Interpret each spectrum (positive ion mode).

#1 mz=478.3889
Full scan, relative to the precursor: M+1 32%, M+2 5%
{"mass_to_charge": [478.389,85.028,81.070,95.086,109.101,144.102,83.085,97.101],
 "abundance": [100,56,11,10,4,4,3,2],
 "ann": ["C29H52NO4+ precursor","C4H5O2+","C6H9+","C7H11+","C8H13+","C7H14NO2+","C6H11+","C7H13+"]}
Assignment: Fragments are those of a acylcarnitine. Mass fits CAR 22:3, C29H51NO4, as [M+H]+. The chain is known only by its carbons and double bonds. Retention time: 2.1 min. Energy setting: 30.

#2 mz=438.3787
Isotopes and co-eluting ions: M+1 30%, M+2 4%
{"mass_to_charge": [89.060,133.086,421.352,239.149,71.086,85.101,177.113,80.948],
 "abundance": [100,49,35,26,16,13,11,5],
 "ann": ["","","C23H49O6+ (loss of NH3)","C10H23O6+ (loss of C13H29N)","C5H11+","C6H13+","",""]}
Assignment: Likely formula C23H48O6 ([M+NH4]+, ion C23H52NO6+). Class: Organooxygen compounds. Retention time: 2.2 min. Energy setting: 30.
Chance of each structure for C23H48O6 [M+NH4]+: 0.30 2-[2-[2-[2-(2-tridecoxyethoxy)ethoxy]ethoxy]ethoxy]ethanol, CCCCCCCCCCCCCOCCOCCOCCOCCOCCO; 0.70 other

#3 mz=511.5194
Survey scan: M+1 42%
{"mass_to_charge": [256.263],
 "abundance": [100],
 "ann": ["C16H34NO+"]}
Assignment: Composition C32H67N2O2+; not identified further. Class: Fatty Acyls. Retention time: 2.2 min. Energy setting: 30.

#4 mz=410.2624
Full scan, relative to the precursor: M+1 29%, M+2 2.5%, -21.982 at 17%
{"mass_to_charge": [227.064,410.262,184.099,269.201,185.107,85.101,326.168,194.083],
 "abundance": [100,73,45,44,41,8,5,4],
 "ann": ["C13H11N2S+ (loss of C12H25N)","C25H36N3S+ precursor","C12H12N2+•","C18H25N2+ (loss of C7H11NS)","C12H13N2+","C6H13+","C19H24N3S+ (loss of C6H12)",""]}
Assignment: Ion formula probably C25H36N3S+. Retention time: 2.3 min. Energy setting: 30.

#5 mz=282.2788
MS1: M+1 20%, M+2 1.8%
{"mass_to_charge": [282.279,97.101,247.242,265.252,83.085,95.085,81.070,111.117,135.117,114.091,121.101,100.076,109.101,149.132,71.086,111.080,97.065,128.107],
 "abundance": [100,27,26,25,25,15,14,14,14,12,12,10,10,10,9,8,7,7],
 "ann": ["C18H36NO+ precursor","C7H13+ (loss of C11H23NO)","C18H31+ (loss of H2O + NH3)","C18H33O+ (loss of NH3)","C6H11+ (loss of C12H25NO)","C7H11+ (loss of C11H25NO)","C6H9+","C8H15+ (loss of C10H21NO)","C10H15+ (loss of C8H21NO)","C6H12NO+ (loss of C12H24)","C9H13+ (loss of C9H23NO)","C5H10NO+ (loss of C13H26)","C8H13+ (loss of C10H23NO)","C11H17+ (loss of C7H19NO)","","C7H11O+ (loss of C11H25N)","C6H9O+ (loss of C12H27N)","C7H14NO+ (loss of C11H22)"]}
Assignment: C18H35NO, seen as [M+H]+: FA 18:1 amide. Class: fatty acid amide. Retention time: 2.4 min. Energy setting: 30.

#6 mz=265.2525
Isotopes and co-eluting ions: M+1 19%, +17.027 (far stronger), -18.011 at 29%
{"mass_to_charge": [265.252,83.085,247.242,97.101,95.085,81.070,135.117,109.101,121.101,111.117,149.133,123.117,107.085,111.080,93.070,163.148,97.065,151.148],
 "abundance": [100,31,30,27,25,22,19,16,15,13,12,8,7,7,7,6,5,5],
 "ann": ["C18H33O+ precursor","C6H11+ (loss of C12H22O)","C18H31+ (loss of H2O)","C7H13+ (loss of C11H20O)","C7H11+ (loss of C11H22O)","C6H9+ (loss of C12H24O)","C10H15+ (loss of C8H18O)","C8H13+ (loss of C10H20O)","C9H13+ (loss of C9H20O)","C8H15+ (loss of C10H18O)","C11H17+ (loss of C7H16O)","C9H15+ (loss of C9H18O)","C8H11+ (loss of C10H22O)","C7H11O+ (loss of C11H22)","C7H9+ (loss of C11H24O)","C12H19+ (loss of C6H14O)","C6H9O+ (loss of C12H24)","C11H19+ (loss of C7H14O)"]}
Assignment: Composition C18H33O+; not identified further. Class: Fatty Acyls. Co-elutes with scan 5, which gives this ion as a fragment: possibly formed in the source. Retention time: 2.4 min. Energy setting: 30.

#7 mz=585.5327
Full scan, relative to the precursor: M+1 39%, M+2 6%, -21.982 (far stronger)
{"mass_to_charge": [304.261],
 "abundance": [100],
 "ann": ["C18H35NNaO+"]}
Assignment: Composition C36H70N2NaO2+; not identified further. This ion alone may not settle the call. Retention time: 2.4 min. Energy setting: 30.

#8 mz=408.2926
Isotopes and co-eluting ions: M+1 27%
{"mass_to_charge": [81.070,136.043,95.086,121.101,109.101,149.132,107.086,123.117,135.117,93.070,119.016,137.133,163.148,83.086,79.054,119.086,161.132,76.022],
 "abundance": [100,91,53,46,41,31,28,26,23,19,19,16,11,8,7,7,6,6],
 "ann": ["C6H9+","C4H10NO2S+","C7H11+","C9H13+","C8H13+","C11H17+","C8H11+","C9H15+","C10H15+","C7H9+","C4H7O2S+","C10H17+","C12H19+","C6H11+","C6H7+","C9H11+","C12H17+","C2H6NS+"]}
Assignment: Likely formula C24H41NO2S ([M+H]+, ion C24H42NO2S+). Class: Prenol lipids. Retention time: 2.5 min. Energy setting: 30.
Chance of each structure for C24H41NO2S [M+H]+: 0.37 COC(=O)C(N)CSCC=C(C)CCC=C(C)CCC=C(C)CCC=C(C)C; 0.04 COC(=O)C(CS)NCC=C(C)CCC=C(C)CCC=C(C)CCC=C(C)C; 0.03 COC(=O)C(N)CSC(C=C(C)CCC=C(C)C)CC=C(C)CCC=C(C)C; 0.56 other

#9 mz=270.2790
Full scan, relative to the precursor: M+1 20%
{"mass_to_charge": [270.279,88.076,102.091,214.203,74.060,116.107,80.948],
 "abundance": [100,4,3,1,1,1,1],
 "ann": ["C17H36NO+ precursor","C4H10NO+ (loss of C13H26)","C5H12NO+ (loss of C12H24)","","C3H8NO+ (loss of C14H28)","C6H14NO+ (loss of C11H22)",""]}
Assignment: Likely formula C17H35NO ([M+H]+, ion C17H36NO+). Class: Fatty Acyls. Retention time: 2.6 min. Energy setting: 30.

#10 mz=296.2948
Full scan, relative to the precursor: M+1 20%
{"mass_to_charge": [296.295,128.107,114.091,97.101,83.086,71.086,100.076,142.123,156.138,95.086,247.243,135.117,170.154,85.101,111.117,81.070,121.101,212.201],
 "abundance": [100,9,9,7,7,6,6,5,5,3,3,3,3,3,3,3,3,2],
 "ann": ["C19H38NO+ precursor","C7H14NO+ (loss of C12H24)","C6H12NO+ (loss of C13H26)","C7H13+ (loss of C12H25NO)","C6H11+","C5H11+","C5H10NO+ (loss of C14H28)","C8H16NO+ (loss of C11H22)","C9H18NO+ (loss of C10H20)","C7H11+","C18H31+ (loss of CH7NO)","C10H15+ (loss of C9H23NO)","C10H20NO+ (loss of C9H18)","C6H13+","C8H15+ (loss of C11H23NO)","C6H9+","C9H13+ (loss of C10H25NO)","C13H26NO+ (loss of C6H12)"]}
Assignment: Likely formula C19H37NO ([M+H]+, ion C19H38NO+). Retention time: 2.7 min. Energy setting: 30.

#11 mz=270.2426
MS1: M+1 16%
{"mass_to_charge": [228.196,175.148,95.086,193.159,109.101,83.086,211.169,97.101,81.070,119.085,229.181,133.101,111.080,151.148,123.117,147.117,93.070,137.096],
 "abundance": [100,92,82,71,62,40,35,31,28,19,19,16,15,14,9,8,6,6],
 "ann": ["C13H26NO2+ (loss of C3H6)","C13H19+ (loss of C3H13NO2)","C7H11+ (loss of C9H21NO2)","C13H21O+ (loss of C3H11NO)","C8H13+ (loss of C8H19NO2)","C6H11+ (loss of C10H21NO2)","C13H23O2+ (loss of C3H9N)","C7H13+ (loss of C9H19NO2)","C6H9+ (loss of C10H23NO2)","C9H11+ (loss of C7H21NO2)","","C10H13+ (loss of C6H19NO2)","C7H11O+ (loss of C9H21NO)","C11H19+ (loss of C5H13NO2)","C9H15+ (loss of C7H17NO2)","C11H15+ (loss of C5H17NO2)","C7H9+ (loss of C9H23NO2)","C9H13O+ (loss of C7H19NO)"]}
Assignment: Composition C16H32NO2+; not identified further. Retention time: 2.8 min. Energy setting: 30.

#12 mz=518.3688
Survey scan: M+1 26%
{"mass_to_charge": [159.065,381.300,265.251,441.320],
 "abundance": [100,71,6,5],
 "ann": ["C7H11O4+","C23H41O4+ (loss of C4H11NO4)","","C25H45O6+ (loss of C2H7NO2)"]}
Assignment: Composition C27H52NO8+; not identified further. Retention time: 2.9 min. Energy setting: 30.

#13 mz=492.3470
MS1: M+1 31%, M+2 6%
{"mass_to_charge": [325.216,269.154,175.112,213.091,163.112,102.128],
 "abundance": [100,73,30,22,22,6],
 "ann": ["C22H29O2+ (loss of C10H17NO)","C18H21O2+","C12H15O+","C14H13O2+","C11H15O+",""]}
Assignment: Composition C32H46NO3+; not identified further. Retention time: 3.0 min. Energy setting: 30.

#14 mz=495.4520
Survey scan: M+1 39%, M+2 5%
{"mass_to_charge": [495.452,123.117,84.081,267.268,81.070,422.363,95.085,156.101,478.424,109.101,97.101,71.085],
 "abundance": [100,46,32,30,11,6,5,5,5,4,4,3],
 "ann": ["C30H59N2O3+ precursor","C9H15+","C5H10N+","C18H35O+","C6H9+","C26H48NO3+ (loss of C4H11N)","C7H11+","C8H14NO2+","C30H56NO3+ (loss of NH3)","C8H13+","C7H13+","C5H11+"]}
Assignment: Ion formula probably C30H59N2O3+. Retention time: 3.0 min. Energy setting: 30.

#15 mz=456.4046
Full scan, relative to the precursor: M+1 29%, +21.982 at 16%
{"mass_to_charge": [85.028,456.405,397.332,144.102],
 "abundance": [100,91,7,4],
 "ann": ["C4H5O2+","C27H54NO4+ precursor","C24H45O4+ (loss of C3H9N)","C7H14NO2+"]}
Assignment: Composition C27H54NO4+; not identified further. Class: Fatty Acyls. Retention time: 3.0 min. Energy setting: 30.

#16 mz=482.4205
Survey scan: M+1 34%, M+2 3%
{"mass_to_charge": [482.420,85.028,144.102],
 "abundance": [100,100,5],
 "ann": ["C29H56NO4+ precursor","C4H5O2+","C7H14NO2+"]}
Assignment: CAR 22:1, C29H55NO4, [M+H]+; acylcarnitine by its class-specific fragments. Retention time: 3.1 min. Energy setting: 30.

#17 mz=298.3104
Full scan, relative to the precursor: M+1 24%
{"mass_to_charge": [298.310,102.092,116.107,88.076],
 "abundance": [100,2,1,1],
 "ann": ["C19H40NO+ precursor","C5H12NO+ (loss of C14H28)","C6H14NO+ (loss of C13H26)","C4H10NO+"]}
Assignment: Likely formula C19H39NO ([M+H]+, ion C19H40NO+). Class: Fatty Acyls. Retention time: 3.2 min. Energy setting: 30.

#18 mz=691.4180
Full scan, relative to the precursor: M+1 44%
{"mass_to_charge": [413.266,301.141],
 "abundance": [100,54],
 "ann": ["C24H38NaO4+","C16H22NaO4+"]}
Assignment: Composition C40H60NaO8+; not identified further. Retention time: 3.4 min. Energy setting: 30.

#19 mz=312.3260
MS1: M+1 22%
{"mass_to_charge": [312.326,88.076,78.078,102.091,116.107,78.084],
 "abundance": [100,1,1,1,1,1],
 "ann": ["C20H42NO+ precursor","C4H10NO+","","C5H12NO+","C6H14NO+ (loss of C14H28)",""]}
Assignment: Likely formula C20H41NO ([M+H]+, ion C20H42NO+). Retention time: 3.6 min. Energy setting: 30.

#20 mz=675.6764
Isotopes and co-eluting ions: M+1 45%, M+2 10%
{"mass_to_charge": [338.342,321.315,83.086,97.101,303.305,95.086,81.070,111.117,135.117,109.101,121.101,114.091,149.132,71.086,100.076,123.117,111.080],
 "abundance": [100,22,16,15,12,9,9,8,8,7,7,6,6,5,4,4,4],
 "ann": ["C22H44NO+","C22H41O+","C6H11+","C7H13+","C22H39+","C7H11+","C6H9+","C8H15+","C10H15+","C8H13+","C9H13+","C6H12NO+","C11H17+","C5H11+","C5H10NO+","C9H15+","C7H11O+"]}
Assignment: Composition C44H87N2O2+; not identified further. Class: Fatty Acyls. Retention time: 3.6 min. Energy setting: 30.

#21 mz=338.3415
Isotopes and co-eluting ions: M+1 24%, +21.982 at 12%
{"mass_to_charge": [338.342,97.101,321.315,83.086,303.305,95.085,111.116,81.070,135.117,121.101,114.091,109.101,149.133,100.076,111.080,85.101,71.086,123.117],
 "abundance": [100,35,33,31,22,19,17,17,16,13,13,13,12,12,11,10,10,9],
 "ann": ["C22H44NO+ precursor","C7H13+","C22H41O+ (loss of NH3)","C6H11+","C22H39+ (loss of H2O + NH3)","C7H11+","C8H15+","C6H9+","C10H15+","C9H13+","C6H12NO+","C8H13+","C11H17+ (loss of C11H27NO)","C5H10NO+","C7H11O+","C6H13+","C5H11+","C9H15+"]}
Assignment: Composition C22H44NO+; not identified further. Class: Fatty Acyls. Possibly formed in the source. Retention time: 3.7 min. Energy setting: 30.

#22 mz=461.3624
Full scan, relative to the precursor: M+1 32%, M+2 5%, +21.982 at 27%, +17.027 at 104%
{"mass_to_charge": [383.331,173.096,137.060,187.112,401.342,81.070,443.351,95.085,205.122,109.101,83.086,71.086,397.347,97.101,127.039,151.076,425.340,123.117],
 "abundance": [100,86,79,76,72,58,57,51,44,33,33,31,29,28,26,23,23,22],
 "ann": ["C27H43O+ (loss of C2H6O3)","C12H13O+","C8H9O2+","C13H15O+","C27H45O2+ (loss of C2H4O2)","C6H9+","C29H47O3+ (loss of H2O)","C7H11+","C13H17O2+","C8H13+","C6H11+","C5H11+","C28H45O+ (loss of CH2O2 + H2O)","C7H13+","C6H7O3+","C9H11O2+","","C9H15+"]}
Assignment: Composition C29H49O4+; not identified further. Retention time: 3.7 min. Energy setting: 30.

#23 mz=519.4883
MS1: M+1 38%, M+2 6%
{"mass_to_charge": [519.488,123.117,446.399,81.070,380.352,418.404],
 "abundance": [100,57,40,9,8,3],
 "ann": ["C33H63N2O2+ precursor","C9H15+","C29H52NO2+ (loss of C4H11N)","C6H9+","C24H46NO2+ (loss of C9H17N)","C28H52NO+ (loss of C5H11NO)"]}
Assignment: Ion formula probably C33H63N2O2+. Retention time: 3.8 min. Energy setting: 30.

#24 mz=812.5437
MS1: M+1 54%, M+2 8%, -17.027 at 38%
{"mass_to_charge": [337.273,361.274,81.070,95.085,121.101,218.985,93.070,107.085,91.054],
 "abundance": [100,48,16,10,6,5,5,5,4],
 "ann": ["C21H37O3+","C23H37O3+","C6H9+","C7H11+","C9H13+","","C7H9+","C8H11+","C7H7+"]}
Assignment: Ion formula probably C44H79NO10P+. Retention time: 3.9 min. Energy setting: 30.

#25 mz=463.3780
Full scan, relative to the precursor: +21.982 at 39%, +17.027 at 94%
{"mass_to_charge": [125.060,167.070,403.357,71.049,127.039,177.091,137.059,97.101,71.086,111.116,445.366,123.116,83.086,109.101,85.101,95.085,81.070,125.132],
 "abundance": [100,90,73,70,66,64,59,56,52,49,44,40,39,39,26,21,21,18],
 "ann": ["C7H9O2+","C9H11O3+","C27H47O2+ (loss of C2H4O2)","C4H7O+","C6H7O3+","C11H13O2+","C8H9O2+","C7H13+","C5H11+","C8H15+","","C9H15+","C6H11+","C8H13+","C6H13+","C7H11+","C6H9+","C9H17+"]}
Assignment: Likely formula C29H50O4 ([M+H]+, ion C29H51O4+). Retention time: 4.0 min. Energy setting: 30.
Chance of each structure for C29H50O4 [M+H]+: 0.13 Alpha-Tocospiro A, CC(=O)C1(O)C(C)=C(C)C(=O)C12CCC(C)(CCCC(C)CCCC(C)CCCC(C)C)O2; 0.05 CC(=O)C12OC(C)(CCCC(C)CCCC(C)CCCC(C)C)CCC1(O)C(=O)C(C)=C2C; 0.05 CC1=C(C)C(=O)C2(CCC(C)(O)CCCC(C)CCCC(C)CCCC(C)C)OC2(C)C1=O; 0.77 other

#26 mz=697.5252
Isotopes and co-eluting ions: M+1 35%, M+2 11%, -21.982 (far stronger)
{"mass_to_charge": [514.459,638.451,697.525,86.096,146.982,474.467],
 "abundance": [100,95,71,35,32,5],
 "ann": ["C32H61NNaO2+ (loss of C5H14NO4P)","C34H66NNaO6P+ (loss of C3H9N)","C37H75N2NaO6P+ precursor","C5H12N+","C2H5NaO4P+","C32H60NO+"]}
Assignment: [M+Na]+ of SM 32:1;O2, C37H75N2O6P. Retention time: 4.0 min. Energy setting: 30.

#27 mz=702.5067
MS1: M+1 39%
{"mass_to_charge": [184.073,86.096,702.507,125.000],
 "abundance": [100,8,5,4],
 "ann": ["C5H15NO4P+","C5H12N+","C38H73NO8P+ precursor","C2H6O4P+"]}
Assignment: Likely formula C38H72NO8P ([M+H]+, ion C38H73NO8P+). Class: Glycerophospholipids. Retention time: 4.1 min. Energy setting: 30.

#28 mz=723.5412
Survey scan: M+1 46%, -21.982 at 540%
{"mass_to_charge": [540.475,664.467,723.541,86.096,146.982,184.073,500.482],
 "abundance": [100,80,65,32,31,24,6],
 "ann": ["C34H63NNaO2+ (loss of C5H14NO4P)","C36H68NNaO6P+ (loss of C3H9N)","C39H77N2NaO6P+ precursor","C5H12N+","C2H5NaO4P+","","C34H62NO+"]}
Assignment: [M+Na]+ of SM 34:2;O2, C39H77N2O6P. Retention time: 4.1 min. Energy setting: 30.

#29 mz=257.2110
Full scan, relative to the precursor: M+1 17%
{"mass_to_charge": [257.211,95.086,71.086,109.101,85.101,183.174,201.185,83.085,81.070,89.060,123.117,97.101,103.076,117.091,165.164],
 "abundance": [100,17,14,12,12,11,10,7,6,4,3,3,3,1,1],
 "ann": ["C15H29O3+ precursor","C7H11+ (loss of C8H18O3)","C5H11+ (loss of C10H18O3)","C8H13+ (loss of C7H16O3)","C6H13+ (loss of C9H16O3)","C12H23O+ (loss of C3H6O2)","C12H25O2+ (loss of C3H4O)","C6H11+ (loss of C9H18O3)","C6H9+ (loss of C9H20O3)","","C9H15+ (loss of C6H14O3)","C7H13+ (loss of C8H16O3)","C5H11O2+ (loss of C10H18O)","C6H13O2+ (loss of C9H16O)","C12H21+ (loss of C3H8O3)"]}
Assignment: Composition C15H29O3+; not identified further. Class: Glycerolipids. Retention time: 4.2 min. Energy setting: 30.

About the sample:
Source: Homo sapiens
Acquired on: Thermo Q Exactive HF hybrid Orbitrap
Study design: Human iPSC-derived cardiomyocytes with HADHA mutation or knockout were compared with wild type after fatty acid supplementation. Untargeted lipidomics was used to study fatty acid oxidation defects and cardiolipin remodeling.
Treatment: fatty acid supplementation
Genotype: HADHA mutant
Mass range: lowmz
Time: 12 days
Method: reversed phase C18, positive mode
Material: iPSC-derived cardiomyocytes
Title: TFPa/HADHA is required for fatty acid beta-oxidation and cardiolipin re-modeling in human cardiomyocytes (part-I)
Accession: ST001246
